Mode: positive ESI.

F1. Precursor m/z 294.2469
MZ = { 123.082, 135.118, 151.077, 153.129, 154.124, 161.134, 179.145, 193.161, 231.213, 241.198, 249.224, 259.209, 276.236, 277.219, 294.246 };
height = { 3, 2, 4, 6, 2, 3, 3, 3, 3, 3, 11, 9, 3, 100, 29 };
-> The ion is C18H32NO2+. Estimated probability 1.00. Retention 0.2 min.
Assigned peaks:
- 153.129: C10H17O+
- 249.224: C17H29O+ (loss of CH3NO)
- 259.209: C18H27O+ (loss of H2O + NH3)
- 277.219: C18H29O2+ (loss of NH3)
- 294.246: precursor

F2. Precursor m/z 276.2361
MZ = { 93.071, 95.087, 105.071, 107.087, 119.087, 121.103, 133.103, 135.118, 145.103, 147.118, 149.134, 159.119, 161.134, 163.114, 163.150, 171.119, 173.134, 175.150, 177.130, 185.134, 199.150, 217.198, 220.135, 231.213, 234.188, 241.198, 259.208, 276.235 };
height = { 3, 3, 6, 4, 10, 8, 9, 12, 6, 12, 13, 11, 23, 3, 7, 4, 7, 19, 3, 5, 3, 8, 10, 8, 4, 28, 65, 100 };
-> The ion is C18H30NO+. Estimated probability 0.98. Retention 0.5 min.
Assigned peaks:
- 93.071: C7H9+
- 95.087: C7H11+
- 105.071: C8H9+
- 107.087: C8H11+
- 119.087: C9H11+
- 121.103: C9H13+
- 133.103: C10H13+
- 135.118: C10H15+
- 145.103: C11H13+
- 147.118: C11H15+
- 149.134: C11H17+
- 159.119: C12H15+
- 161.134: C12H17+
- 163.114: C11H15O+
- 163.150: C12H19+
- 173.134: C13H17+
- 175.150: C13H19+
- 177.130: C12H17O+ (loss of C6H13N)
- 199.150: C15H19+ (loss of C3H11NO)
- 217.198: C16H25+ (loss of C2H5NO)
- 231.213: C17H27+ (loss of CH3NO)
- 234.188: C15H24NO+ (loss of C3H6)
- 241.198: C18H25+ (loss of H2O + NH3)
- 259.208: C18H27O+ (loss of NH3)
- 276.235: precursor

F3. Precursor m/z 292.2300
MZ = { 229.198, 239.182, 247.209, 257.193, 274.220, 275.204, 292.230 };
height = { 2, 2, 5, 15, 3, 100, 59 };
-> The ion is C18H30NO2+. Estimated probability 1.00. Retention 0.6 min.
Assigned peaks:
- 247.209: C17H27O+ (loss of CH3NO)
- 257.193: C18H25O+ (loss of H2O + NH3)
- 275.204: C18H27O2+ (loss of NH3)
- 292.230: precursor

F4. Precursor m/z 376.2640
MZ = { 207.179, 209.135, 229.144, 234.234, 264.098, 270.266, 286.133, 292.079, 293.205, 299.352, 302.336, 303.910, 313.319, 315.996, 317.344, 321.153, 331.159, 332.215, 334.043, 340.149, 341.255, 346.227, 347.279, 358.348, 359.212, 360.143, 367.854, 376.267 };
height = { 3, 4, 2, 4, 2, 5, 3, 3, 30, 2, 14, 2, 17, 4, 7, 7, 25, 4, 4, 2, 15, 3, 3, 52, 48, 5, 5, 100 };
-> No confident match or formula. Retention 0.7 min.

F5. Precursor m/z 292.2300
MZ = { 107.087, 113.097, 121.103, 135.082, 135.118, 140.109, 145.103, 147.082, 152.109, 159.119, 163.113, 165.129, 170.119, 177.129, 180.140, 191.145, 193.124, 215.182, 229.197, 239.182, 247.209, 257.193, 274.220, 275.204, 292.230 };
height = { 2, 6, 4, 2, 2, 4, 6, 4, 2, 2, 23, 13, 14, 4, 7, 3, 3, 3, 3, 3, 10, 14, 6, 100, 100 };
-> The ion is C18H30NO2+. Estimated probability 1.00. Retention 1.6 min.
Assigned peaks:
- 113.097: C7H13O+
- 145.103: C11H13+
- 163.113: C11H15O+
- 165.129: C11H17O+
- 170.119: C9H16NO2+
- 180.140: C11H18NO+
- 247.209: C17H27O+ (loss of CH3NO)
- 257.193: C18H25O+ (loss of H2O + NH3)
- 274.220: C18H28NO+ (loss of H2O)
- 275.204: C18H27O2+ (loss of NH3)
- 292.230: precursor

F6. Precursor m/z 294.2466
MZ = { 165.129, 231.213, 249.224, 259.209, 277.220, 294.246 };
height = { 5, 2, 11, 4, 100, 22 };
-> The ion is C18H32NO2+. Estimated probability 1.00. Retention 2.3 min.
Assigned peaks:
- 165.129: C11H17O+
- 249.224: C17H29O+ (loss of CH3NO)
- 259.209: C18H27O+ (loss of H2O + NH3)
- 277.220: C18H29O2+ (loss of NH3)
- 294.246: precursor

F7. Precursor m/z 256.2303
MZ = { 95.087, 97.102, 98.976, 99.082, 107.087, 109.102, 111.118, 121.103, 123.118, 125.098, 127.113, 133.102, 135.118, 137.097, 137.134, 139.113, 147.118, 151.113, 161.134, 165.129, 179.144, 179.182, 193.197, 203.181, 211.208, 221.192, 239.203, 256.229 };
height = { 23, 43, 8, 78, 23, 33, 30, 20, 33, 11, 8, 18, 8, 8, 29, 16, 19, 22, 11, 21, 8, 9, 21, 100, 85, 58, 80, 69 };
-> The ion is C15H30NO2+. Estimated probability 0.98. Retention 2.5 min.
Assigned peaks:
- 95.087: C7H11+
- 97.102: C7H13+
- 99.082: C6H11O+
- 107.087: C8H11+
- 109.102: C8H13+
- 111.118: C8H15+
- 121.103: C9H13+
- 123.118: C9H15+
- 125.098: C8H13O+
- 127.113: C8H15O+
- 133.102: C10H13+
- 135.118: C10H15+
- 137.097: C9H13O+
- 137.134: C10H17+
- 139.113: C9H15O+
- 161.134: C12H17+ (loss of C3H13NO2)
- 179.144: C12H19O+ (loss of C3H11NO)
- 179.182: C13H23+ (loss of C2H7NO2)
- 193.197: C14H25+ (loss of CH5NO2)
- 203.181: C15H23+ (loss of 2 H2O + NH3)
- 211.208: C14H27O+ (loss of CH3NO)
- 221.192: C15H25O+ (loss of H2O + NH3)
- 239.203: C15H27O2+ (loss of NH3)
- 256.229: precursor

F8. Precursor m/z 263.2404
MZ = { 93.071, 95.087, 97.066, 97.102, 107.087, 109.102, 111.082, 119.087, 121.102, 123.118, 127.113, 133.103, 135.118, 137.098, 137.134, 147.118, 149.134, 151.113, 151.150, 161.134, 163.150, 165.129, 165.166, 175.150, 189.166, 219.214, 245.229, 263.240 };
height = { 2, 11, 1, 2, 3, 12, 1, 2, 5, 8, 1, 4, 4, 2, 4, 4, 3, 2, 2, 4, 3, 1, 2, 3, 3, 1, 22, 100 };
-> The ion is C18H31O+. Class: Fatty Acyls. Estimated probability 1.00. Retention 3.4 min.
Assigned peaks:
- 93.071: C7H9+
- 95.087: C7H11+
- 97.066: C6H9O+
- 97.102: C7H13+
- 107.087: C8H11+
- 109.102: C8H13+
- 111.082: C7H11O+
- 119.087: C9H11+
- 121.102: C9H13+
- 123.118: C9H15+
- 127.113: C8H15O+
- 133.103: C10H13+
- 135.118: C10H15+
- 137.098: C9H13O+
- 137.134: C10H17+
- 147.118: C11H15+
- 149.134: C11H17+
- 151.113: C10H15O+
- 151.150: C11H19+
- 161.134: C12H17+
- 163.150: C12H19+
- 165.129: C11H17O+ (loss of C7H14)
- 165.166: C12H21+ (loss of C6H10O)
- 175.150: C13H19+ (loss of C5H12O)
- 189.166: C14H21+ (loss of C4H10O)
- 219.214: C16H27+ (loss of C2H4O)
- 245.229: C18H29+ (loss of H2O)
- 263.240: precursor

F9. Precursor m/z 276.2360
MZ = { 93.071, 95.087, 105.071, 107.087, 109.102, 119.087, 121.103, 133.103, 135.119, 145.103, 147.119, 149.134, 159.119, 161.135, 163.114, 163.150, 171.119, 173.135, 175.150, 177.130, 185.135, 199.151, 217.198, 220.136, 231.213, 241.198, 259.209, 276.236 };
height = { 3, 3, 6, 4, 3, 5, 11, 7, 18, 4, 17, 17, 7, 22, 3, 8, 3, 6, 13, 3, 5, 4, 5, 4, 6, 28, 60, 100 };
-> The ion is C18H30NO+. Estimated probability 0.98. Retention 3.6 min.
Assigned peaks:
- 93.071: C7H9+
- 95.087: C7H11+
- 105.071: C8H9+
- 107.087: C8H11+
- 109.102: C8H13+
- 119.087: C9H11+
- 121.103: C9H13+
- 133.103: C10H13+
- 135.119: C10H15+
- 145.103: C11H13+
- 147.119: C11H15+
- 149.134: C11H17+
- 159.119: C12H15+
- 161.135: C12H17+
- 163.114: C11H15O+
- 163.150: C12H19+
- 173.135: C13H17+
- 175.150: C13H19+
- 177.130: C12H17O+ (loss of C6H13N)
- 199.151: C15H19+ (loss of C3H11NO)
- 217.198: C16H25+ (loss of C2H5NO)
- 231.213: C17H27+ (loss of CH3NO)
- 241.198: C18H25+ (loss of H2O + NH3)
- 259.209: C18H27O+ (loss of NH3)
- 276.236: precursor

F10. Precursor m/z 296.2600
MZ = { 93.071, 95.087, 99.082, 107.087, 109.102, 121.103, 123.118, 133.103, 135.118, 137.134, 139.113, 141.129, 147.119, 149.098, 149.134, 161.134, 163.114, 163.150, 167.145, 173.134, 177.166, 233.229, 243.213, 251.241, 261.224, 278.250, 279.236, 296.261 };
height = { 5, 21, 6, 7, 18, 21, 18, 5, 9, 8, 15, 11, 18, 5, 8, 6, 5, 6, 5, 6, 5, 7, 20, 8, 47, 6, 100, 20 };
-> The ion is C18H34NO2+. Estimated probability 1.00. Retention 4.8 min.
Assigned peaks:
- 93.071: C7H9+
- 95.087: C7H11+
- 99.082: C6H11O+
- 107.087: C8H11+
- 109.102: C8H13+
- 121.103: C9H13+
- 123.118: C9H15+
- 133.103: C10H13+
- 135.118: C10H15+
- 137.134: C10H17+
- 139.113: C9H15O+
- 141.129: C9H17O+
- 147.119: C11H15+
- 149.098: C10H13O+
- 149.134: C11H17+
- 161.134: C12H17+
- 163.150: C12H19+
- 167.145: C11H19O+
- 177.166: C13H21+
- 233.229: C17H29+ (loss of CH5NO2)
- 243.213: C18H27+ (loss of 2 H2O + NH3)
- 251.241: C17H31O+ (loss of CH3NO)
- 261.224: C18H29O+ (loss of H2O + NH3)
- 278.250: C18H32NO+ (loss of H2O)
- 279.236: C18H31O2+ (loss of NH3)
- 296.261: precursor

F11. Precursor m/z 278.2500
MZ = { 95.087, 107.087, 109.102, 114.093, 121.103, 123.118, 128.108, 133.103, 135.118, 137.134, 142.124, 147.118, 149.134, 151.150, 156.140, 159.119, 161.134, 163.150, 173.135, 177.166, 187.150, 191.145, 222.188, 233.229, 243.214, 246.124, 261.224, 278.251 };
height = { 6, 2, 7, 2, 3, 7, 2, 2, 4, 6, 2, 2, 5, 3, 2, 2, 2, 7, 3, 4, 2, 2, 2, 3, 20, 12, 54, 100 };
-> The ion is C18H32NO+. Estimated probability 0.99. Retention 5.6 min.
Assigned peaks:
- 95.087: C7H11+
- 109.102: C8H13+
- 121.103: C9H13+
- 123.118: C9H15+
- 135.118: C10H15+
- 137.134: C10H17+
- 142.124: C8H16NO+
- 149.134: C11H17+
- 151.150: C11H19+
- 156.140: C9H18NO+
- 163.150: C12H19+
- 177.166: C13H21+
- 233.229: C17H29+ (loss of CH3NO)
- 243.214: C18H27+ (loss of H2O + NH3)
- 261.224: C18H29O+ (loss of NH3)
- 278.251: precursor

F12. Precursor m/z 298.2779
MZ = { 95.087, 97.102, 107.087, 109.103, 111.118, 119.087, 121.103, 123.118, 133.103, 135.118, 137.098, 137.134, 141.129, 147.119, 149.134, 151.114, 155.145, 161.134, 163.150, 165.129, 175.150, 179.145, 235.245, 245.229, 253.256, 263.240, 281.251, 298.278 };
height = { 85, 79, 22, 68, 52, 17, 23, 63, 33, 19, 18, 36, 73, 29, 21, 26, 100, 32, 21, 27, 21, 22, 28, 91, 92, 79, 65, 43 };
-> The ion is C18H36NO2+. Class: Fatty Acyls. Estimated probability 1.00. Retention 6.0 min.
Assigned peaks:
- 95.087: C7H11+
- 97.102: C7H13+
- 107.087: C8H11+
- 109.103: C8H13+
- 111.118: C8H15+
- 119.087: C9H11+
- 121.103: C9H13+
- 123.118: C9H15+
- 133.103: C10H13+
- 135.118: C10H15+
- 137.098: C9H13O+
- 137.134: C10H17+
- 141.129: C9H17O+
- 147.119: C11H15+
- 149.134: C11H17+
- 151.114: C10H15O+
- 155.145: C10H19O+
- 161.134: C12H17+
- 163.150: C12H19+
- 235.245: C17H31+ (loss of CH5NO2)
- 245.229: C18H29+ (loss of 2 H2O + NH3)
- 253.256: C17H33O+ (loss of CH3NO)
- 263.240: C18H31O+ (loss of H2O + NH3)
- 281.251: C18H33O2+ (loss of NH3)
- 298.278: precursor

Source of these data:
Organism: Mus musculus
Mass spectrometer: LTQ Orbitrap Velos
Preparation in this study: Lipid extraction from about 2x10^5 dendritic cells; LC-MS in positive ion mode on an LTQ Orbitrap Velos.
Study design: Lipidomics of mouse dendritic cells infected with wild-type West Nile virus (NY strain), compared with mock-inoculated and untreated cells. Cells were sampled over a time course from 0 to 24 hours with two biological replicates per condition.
Sample: treatment: mock inoculum; material: dendritic cells; method: lipidomics, positive mode, LTQ Orbitrap Velos; time: 24 h
Data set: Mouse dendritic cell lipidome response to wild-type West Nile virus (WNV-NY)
